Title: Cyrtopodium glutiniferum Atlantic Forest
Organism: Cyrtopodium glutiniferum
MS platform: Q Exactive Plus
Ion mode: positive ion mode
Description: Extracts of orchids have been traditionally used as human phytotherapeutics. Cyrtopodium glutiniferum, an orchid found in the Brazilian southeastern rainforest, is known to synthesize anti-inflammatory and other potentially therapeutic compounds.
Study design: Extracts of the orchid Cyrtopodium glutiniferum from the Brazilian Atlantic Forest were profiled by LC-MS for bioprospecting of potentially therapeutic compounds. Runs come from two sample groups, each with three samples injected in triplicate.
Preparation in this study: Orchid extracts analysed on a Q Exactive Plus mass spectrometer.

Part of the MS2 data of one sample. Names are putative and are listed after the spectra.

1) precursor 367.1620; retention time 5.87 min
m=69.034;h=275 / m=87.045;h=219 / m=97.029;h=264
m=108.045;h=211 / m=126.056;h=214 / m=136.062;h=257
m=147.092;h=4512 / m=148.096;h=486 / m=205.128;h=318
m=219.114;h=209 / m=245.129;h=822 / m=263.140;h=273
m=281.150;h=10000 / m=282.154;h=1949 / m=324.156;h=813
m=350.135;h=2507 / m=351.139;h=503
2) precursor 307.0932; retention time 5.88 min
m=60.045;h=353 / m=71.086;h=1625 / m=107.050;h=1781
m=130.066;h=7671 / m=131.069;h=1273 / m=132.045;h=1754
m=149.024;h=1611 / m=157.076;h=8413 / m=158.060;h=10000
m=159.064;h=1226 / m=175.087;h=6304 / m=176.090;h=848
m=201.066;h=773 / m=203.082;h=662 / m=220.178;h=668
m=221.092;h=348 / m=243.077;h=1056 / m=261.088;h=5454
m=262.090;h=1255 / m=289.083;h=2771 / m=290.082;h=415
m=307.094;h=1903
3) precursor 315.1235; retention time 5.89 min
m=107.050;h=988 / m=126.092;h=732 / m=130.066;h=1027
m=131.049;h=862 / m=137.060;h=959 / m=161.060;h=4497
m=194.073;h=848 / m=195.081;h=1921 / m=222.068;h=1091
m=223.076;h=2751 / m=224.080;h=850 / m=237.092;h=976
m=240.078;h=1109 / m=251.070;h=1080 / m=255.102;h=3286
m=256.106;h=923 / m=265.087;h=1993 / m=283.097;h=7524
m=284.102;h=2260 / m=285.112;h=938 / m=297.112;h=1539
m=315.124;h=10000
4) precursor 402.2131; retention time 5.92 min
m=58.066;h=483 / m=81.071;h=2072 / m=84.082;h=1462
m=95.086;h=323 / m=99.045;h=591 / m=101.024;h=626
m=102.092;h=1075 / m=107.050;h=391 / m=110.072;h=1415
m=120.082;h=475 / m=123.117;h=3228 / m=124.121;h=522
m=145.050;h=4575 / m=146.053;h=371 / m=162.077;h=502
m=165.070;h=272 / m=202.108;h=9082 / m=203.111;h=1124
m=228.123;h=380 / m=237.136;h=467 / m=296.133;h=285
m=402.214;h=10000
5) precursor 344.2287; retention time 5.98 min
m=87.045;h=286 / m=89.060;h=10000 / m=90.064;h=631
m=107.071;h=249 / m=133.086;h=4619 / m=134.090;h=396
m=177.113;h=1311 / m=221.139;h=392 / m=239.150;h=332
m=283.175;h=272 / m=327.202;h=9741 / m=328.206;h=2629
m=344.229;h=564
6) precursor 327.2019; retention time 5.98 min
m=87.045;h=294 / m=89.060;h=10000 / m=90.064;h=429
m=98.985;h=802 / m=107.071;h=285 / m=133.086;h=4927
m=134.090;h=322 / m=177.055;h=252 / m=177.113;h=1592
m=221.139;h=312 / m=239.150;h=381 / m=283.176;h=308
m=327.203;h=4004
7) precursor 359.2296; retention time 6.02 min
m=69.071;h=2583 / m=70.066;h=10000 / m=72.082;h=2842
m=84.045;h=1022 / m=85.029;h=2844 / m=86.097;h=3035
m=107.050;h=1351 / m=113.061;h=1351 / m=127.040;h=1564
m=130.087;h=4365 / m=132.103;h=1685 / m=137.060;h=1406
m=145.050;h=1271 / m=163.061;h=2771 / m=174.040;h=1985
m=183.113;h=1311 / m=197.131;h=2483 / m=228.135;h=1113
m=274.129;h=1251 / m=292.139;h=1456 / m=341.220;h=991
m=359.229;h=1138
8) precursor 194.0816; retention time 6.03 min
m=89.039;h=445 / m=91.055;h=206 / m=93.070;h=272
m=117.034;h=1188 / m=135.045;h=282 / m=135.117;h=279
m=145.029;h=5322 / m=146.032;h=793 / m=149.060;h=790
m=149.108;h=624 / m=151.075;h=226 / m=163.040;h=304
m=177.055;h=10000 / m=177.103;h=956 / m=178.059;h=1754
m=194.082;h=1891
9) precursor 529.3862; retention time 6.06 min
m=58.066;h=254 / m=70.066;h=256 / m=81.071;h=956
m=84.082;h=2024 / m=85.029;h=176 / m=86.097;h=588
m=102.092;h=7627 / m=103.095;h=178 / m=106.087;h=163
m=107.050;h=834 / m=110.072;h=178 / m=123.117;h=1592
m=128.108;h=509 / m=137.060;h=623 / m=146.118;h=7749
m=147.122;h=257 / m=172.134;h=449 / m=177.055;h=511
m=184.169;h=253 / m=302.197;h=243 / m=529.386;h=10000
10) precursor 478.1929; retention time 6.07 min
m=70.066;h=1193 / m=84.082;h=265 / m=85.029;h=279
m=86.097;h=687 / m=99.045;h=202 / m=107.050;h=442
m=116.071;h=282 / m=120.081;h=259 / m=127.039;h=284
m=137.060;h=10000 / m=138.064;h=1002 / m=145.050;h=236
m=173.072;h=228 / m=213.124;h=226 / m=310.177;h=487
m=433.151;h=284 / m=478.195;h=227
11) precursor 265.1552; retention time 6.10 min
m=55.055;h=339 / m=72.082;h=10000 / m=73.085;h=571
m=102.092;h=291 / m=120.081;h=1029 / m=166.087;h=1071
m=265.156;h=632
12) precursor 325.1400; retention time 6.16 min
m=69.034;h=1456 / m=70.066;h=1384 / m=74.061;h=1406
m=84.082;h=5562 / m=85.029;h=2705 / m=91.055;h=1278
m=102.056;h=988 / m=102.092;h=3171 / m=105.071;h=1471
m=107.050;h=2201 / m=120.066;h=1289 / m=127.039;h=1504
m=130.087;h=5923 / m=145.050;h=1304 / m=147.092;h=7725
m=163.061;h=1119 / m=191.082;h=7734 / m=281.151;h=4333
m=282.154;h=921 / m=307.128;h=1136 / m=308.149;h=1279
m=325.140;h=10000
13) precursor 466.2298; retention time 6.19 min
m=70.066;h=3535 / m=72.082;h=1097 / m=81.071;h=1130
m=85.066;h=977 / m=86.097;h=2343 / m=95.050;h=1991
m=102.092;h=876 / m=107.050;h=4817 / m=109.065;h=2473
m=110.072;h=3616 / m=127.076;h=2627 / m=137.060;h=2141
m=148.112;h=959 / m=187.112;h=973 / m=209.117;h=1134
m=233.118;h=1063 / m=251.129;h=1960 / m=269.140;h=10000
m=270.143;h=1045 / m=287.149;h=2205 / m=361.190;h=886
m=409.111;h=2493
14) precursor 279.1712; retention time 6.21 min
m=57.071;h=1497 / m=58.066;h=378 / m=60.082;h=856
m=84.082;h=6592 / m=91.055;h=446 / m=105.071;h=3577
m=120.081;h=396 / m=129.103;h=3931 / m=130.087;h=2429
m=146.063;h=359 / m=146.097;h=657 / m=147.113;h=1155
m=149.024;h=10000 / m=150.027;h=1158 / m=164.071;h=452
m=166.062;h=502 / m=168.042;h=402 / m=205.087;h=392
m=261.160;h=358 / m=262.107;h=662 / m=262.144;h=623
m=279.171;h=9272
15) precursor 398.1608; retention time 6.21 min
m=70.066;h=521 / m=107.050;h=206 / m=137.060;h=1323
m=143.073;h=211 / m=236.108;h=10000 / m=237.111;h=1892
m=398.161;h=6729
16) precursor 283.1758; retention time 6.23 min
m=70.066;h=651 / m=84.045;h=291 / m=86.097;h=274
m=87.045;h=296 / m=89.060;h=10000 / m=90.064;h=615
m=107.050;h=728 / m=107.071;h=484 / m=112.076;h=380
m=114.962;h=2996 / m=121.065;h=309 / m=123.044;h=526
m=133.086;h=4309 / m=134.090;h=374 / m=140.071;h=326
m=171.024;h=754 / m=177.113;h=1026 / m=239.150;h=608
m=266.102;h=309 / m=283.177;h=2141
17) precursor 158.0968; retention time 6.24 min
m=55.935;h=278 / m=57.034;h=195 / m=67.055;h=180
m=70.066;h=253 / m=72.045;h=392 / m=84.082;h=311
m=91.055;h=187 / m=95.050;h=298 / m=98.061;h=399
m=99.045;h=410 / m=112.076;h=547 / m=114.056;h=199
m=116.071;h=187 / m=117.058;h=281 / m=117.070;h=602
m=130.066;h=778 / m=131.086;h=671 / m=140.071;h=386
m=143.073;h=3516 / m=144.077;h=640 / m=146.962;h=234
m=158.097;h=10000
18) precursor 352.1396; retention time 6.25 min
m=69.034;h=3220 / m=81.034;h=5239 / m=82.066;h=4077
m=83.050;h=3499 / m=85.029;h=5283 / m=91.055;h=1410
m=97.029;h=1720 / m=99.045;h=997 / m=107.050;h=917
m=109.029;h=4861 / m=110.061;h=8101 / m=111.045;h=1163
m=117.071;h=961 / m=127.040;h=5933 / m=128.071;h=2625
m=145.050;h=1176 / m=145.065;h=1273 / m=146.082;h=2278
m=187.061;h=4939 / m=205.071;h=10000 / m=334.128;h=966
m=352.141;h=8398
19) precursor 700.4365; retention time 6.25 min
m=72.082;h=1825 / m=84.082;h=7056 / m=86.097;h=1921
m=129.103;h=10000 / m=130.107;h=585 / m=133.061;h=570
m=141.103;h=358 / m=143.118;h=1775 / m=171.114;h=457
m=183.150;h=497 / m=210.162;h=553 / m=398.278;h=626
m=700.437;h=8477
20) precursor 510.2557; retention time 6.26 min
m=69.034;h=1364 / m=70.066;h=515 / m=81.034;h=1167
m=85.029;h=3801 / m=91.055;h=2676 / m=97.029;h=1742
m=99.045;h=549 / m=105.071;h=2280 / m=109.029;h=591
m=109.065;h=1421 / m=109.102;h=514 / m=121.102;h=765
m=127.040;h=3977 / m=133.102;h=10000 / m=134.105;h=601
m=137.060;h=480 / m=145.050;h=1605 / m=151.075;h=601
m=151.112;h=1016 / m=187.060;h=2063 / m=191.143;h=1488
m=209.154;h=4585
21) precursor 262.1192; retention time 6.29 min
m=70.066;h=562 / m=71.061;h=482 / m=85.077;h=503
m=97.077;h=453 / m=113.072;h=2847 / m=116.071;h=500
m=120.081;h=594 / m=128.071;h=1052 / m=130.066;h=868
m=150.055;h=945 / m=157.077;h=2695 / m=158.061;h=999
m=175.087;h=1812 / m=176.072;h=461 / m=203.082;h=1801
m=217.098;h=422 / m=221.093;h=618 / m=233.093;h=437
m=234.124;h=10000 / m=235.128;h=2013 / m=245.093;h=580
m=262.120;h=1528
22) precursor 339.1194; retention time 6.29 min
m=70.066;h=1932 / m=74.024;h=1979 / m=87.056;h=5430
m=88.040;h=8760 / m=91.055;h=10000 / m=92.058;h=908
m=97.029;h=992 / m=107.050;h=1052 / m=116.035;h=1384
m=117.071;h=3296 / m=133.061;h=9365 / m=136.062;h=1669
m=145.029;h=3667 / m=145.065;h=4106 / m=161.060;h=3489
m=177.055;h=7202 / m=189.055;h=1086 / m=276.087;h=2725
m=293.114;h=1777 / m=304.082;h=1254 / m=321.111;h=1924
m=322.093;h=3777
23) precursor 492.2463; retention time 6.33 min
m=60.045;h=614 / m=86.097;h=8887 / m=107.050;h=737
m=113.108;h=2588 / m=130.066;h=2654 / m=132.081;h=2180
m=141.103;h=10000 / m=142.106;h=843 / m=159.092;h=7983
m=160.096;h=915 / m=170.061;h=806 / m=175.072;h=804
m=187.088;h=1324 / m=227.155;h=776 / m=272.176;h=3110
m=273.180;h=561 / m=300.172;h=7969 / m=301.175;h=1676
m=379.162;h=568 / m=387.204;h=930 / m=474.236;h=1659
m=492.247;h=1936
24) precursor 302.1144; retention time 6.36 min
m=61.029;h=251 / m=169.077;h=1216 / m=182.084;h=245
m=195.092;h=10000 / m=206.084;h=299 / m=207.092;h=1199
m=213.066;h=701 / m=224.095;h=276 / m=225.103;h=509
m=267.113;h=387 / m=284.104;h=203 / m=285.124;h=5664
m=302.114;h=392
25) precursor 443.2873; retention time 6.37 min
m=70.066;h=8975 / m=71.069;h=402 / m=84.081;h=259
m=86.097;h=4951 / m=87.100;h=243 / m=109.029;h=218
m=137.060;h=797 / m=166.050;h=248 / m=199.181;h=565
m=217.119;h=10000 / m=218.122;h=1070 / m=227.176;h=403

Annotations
1 (367.1620): Fragment formulas: 281.150 C14H21N2O4+, 147.092 C9H11N2+. Ion C16H23N4O6+, likely [M+H]+ of C16H22N4O6; structure open. Class: Benzimidazoles. Estimated probability 0.91.
2 (307.0932): Main product ions: 289.083 C14H13N2O5+, 261.088 C13H13N2O4+, 175.087 C10H11N2O+, 158.060 C10H8NO+, 157.076 C10H9N2+, 130.066 C9H8N+. Ion C14H15N2O6+, likely [M+H]+ of C14H14N2O6; structure open. Estimated probability 0.76.
3 (315.1235): Assigned ions: 283.097 C17H15O4+, 255.102 C16H15O3+, 161.060 C10H9O2+. Ion formula C18H19O5+; adduct and structure open. Estimated probability 1.00.
4 (402.2131): Assigned ions: 202.108 C9H16NO4+, 145.050 C6H9O4+. Ion C19H32NO8+, likely [M+H]+ of C19H31NO8; structure open. Class: Carboxylic acids and derivatives. Estimated probability 0.95.
Candidates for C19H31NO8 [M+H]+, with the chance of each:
  CC1(C)CC(OC(=O)CCC(=O)O)CC(C)(C)N1CCOC(=O)CCC(=O)O (in silico): 22%
  none of these: 78%
5 (344.2287): [M+NH4]+ of C14H30O8: heptaethylene glycol, OCCOCCOCCOCCOCCOCCOCCO, or an isomer much like it.
Candidates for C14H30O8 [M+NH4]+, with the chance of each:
  heptaethylene glycol, OCCOCCOCCOCCOCCOCCOCCO: 48%
  none of these: 52%
6 (327.2019): Main product ions: 177.113 C8H17O4+, 133.086 C6H13O3+, 89.060 C4H9O2+. Ion formula C14H31O8+; adduct and structure open. Class: Organooxygen compounds. Estimated probability 1.00. Co-elutes with 5, which gives this ion as a fragment: possibly formed in the source.
7 (359.2296): Ion C16H31N4O5+, likely [M+H]+ of C16H30N4O5; structure open. Estimated probability 0.97.
8 (194.0816): Tentative: Ferulamide (C10H11NO3, [M+H]+), COc1cc(C=CC(N)=O)ccc1O, or a close isomer.
9 (529.3862): Ion C28H53N2O7+, likely [M+H]+ of C28H52N2O7; structure open.
10 (478.1929): Fragments: 137.060 C8H9O2+, 107.050 C7H7O+. Ion C20H32NO12+, likely [M+NH4]+ of C20H28O12; structure open. Class: Organooxygen compounds. Estimated probability 0.94.
Candidates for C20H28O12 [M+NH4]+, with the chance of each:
  CC(=O)c1ccc(OC2OC(COC3OC(CO)C(O)C(O)C3O)C(O)C(O)C2O)cc1: 28%
  CC(=O)c1ccc(OC2OC(CO)C(O)C(O)C2OC2OC(CO)C(O)C(O)C2O)cc1 (in silico): 3%
  none of these: 69%
11 (265.1552): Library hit: Valylphenylalanine; C14H20N2O3; [M+H]+; CC(C)C(N)C(=O)NC(Cc1ccccc1)C(=O)O.
12 (325.1400): Peaks explained: 191.082 C10H11N2O2+, 147.092 C9H11N2+. Ion C15H21N2O6+, likely [M+H]+ of C15H20N2O6; structure open. Estimated probability 0.82.
13 (466.2298): Main product ions: 269.140 C14H21O5+, 127.076 C7H11O2+, 109.065 C7H9O+, 107.050 C7H7O+. Ion formula C20H36NO11+; adduct and structure open. Estimated probability 0.98.
14 (279.1712): Ion C15H23N2O3+, likely [M+H]+ of C15H22N2O3; structure open. Class: Carboxylic acids and derivatives. Estimated probability 0.83.
15 (398.1608): Tentative composition C22H24NO6+.
Candidates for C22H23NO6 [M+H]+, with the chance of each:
  OCC1OC(Oc2ccccc2Cc2cnc3ccccc3c2)C(O)C(O)C1O: 9%
  Cc1cc(-c2cccc3cnccc23)ccc1OC1OC(CO)C(O)C(O)C1O: 5%
  none of these: 86%
16 (283.1758): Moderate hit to Hexaethylene glycol, OCCOCCOCCOCCOCCOCCO; C12H26O7 as [M+H]+. The formula is firmer than the structure.
17 (158.0968): Assigned ions: 131.086 C10H11+, 130.066 C9H8N+, 117.070 C9H9+. Ion formula C11H12N+; adduct and structure open. Estimated probability 0.94.
18 (352.1396): Ion C17H22NO7+, likely [M+H]+ of C17H21NO7; structure open. Estimated probability 0.72.
19 (700.4365): Ion C31H58N9O9+, likely [M+H]+ of C31H57N9O9; structure open. Class: Carboxylic acids and derivatives.
20 (510.2557): Main product ions: 209.154 C13H21O2+, 133.102 C10H13+, 127.040 C6H7O3+, 85.029 C4H5O2+. Ion C22H40NO12+, likely [M+NH4]+ of C22H36O12; structure open. Estimated probability 0.97.
21 (262.1192): Peaks explained: 234.124 C12H16N3O2+, 113.072 C5H9N2O+. Ion C13H16N3O3+, likely [M+H]+ of C13H15N3O3; structure open. Estimated probability 0.94.
22 (339.1194): Ion C15H19N2O7+, likely [M+H]+ of C15H18N2O7; structure open.
23 (492.2463): Fragments: 141.103 C7H13N2O+, 86.097 C5H12N+. Ion C23H34N5O7+, likely [M+H]+ of C23H33N5O7; structure open. Class: Polypeptides. Estimated probability 1.00.
Candidates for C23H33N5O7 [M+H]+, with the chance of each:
  CCC(C)C(N)C(=O)NC(Cc1c[nH]c2ccccc12)C(=O)NC(CO)C(=O)NC(CO)C(=O)O (in silico): 17%
  none of these: 83%
24 (302.1144): Unassigned.
25 (443.2873): Peaks explained: 227.176 C12H23N2O2+, 217.119 C9H17N2O4+, 199.181 C11H23N2O+, 137.060 C8H9O2+, 86.097 C5H12N+, 70.066 C4H8N+. Ion C21H39N4O6+, likely [M+H]+ of C21H38N4O6; structure open. Estimated probability 0.99.
Candidates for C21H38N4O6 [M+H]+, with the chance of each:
  CCC(C)C(N)C(=O)NC(C(=O)N1CCCC1C(=O)NC(C(=O)O)C(C)O)C(C)CC (in silico): 5%
  CCC(C)C(NC(=O)C(N)CC(C)C)C(=O)N1CCCC1C(=O)NC(C(=O)O)C(C)O (in silico): 4%
  CCC(C)C(N)C(=O)NC(CC(C)C)C(=O)N1CCCC1C(=O)NC(C(=O)O)C(C)O (in silico): 3%
  none of these: 88%
